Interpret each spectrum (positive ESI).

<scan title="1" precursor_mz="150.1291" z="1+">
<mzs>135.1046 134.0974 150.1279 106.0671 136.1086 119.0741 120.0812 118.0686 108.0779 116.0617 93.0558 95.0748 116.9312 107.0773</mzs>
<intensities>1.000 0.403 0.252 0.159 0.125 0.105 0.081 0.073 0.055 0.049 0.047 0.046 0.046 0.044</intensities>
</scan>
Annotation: Composition C10H16N+; not identified further. Likely class: Pyridines and derivatives. Elutes at 5.0 min.

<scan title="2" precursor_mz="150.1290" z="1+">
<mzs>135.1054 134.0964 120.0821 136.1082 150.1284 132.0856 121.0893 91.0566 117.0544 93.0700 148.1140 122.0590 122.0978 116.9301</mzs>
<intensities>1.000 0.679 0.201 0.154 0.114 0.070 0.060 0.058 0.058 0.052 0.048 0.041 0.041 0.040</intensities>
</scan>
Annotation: Composition C10H16N+; not identified further. Elutes at 6.0 min.

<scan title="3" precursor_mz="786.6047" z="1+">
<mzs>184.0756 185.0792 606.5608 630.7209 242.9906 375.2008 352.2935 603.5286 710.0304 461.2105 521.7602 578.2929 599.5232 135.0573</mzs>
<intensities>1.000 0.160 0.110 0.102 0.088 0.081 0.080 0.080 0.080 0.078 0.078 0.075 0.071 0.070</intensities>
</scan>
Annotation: Composition C44H85NO8P+; not identified further. Elutes at 6.9 min.

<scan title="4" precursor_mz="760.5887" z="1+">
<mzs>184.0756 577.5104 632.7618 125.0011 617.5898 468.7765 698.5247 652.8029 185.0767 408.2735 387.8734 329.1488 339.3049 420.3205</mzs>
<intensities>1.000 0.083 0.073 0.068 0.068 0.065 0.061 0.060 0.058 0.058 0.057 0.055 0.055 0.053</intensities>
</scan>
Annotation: [M+H]+ of PC 34:1, C42H82NO8P. Elutes at 8.1 min.

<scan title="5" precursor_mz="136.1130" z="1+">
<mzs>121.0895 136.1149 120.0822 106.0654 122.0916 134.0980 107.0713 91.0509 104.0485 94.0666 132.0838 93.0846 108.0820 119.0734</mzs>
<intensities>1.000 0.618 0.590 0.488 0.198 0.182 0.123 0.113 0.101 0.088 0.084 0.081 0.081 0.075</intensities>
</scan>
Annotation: Composition C9H14N+; not identified further. Likely class: Pyridines and derivatives. Elutes at 9.5 min.

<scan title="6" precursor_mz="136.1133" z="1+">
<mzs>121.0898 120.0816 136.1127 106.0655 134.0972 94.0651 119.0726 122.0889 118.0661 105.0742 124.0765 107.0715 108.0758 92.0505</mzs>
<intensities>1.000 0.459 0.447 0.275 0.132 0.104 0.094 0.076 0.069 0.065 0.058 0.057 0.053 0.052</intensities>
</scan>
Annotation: Composition C9H14N+; not identified further. Likely class: Pyridines and derivatives. Elutes at 10.0 min.

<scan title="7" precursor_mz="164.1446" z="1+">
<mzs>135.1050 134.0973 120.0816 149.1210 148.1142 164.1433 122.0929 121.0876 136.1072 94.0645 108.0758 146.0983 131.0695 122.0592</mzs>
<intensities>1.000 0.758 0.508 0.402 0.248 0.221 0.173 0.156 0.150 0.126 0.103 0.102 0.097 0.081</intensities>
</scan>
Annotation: C11H18N+; most likely C11H17N as [M+H]+. No structure assigned. Elutes at 10.9 min.

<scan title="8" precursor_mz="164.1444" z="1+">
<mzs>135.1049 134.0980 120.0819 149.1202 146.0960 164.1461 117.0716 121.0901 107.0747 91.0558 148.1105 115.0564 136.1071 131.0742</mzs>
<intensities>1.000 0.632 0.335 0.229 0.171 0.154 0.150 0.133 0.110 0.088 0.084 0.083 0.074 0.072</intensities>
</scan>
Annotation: C11H18N+; most likely C11H17N as [M+H]+. No structure assigned. Likely class: Pyridines and derivatives. Elutes at 12.6 min.

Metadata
Source: Homo sapiens
MS platform: maXis
Study design: Longitudinal sputum samples from cystic fibrosis patients were profiled by untargeted LC-MS/MS to see how the sputum metabolome changes through pulmonary exacerbation, treatment and stable periods. The design also examines patient-to-patient variation, including one patient followed over several exacerbations.
Material: sputum
Clinical group: cystic fibrosis
Extract: ethyl acetate then methanol
Method: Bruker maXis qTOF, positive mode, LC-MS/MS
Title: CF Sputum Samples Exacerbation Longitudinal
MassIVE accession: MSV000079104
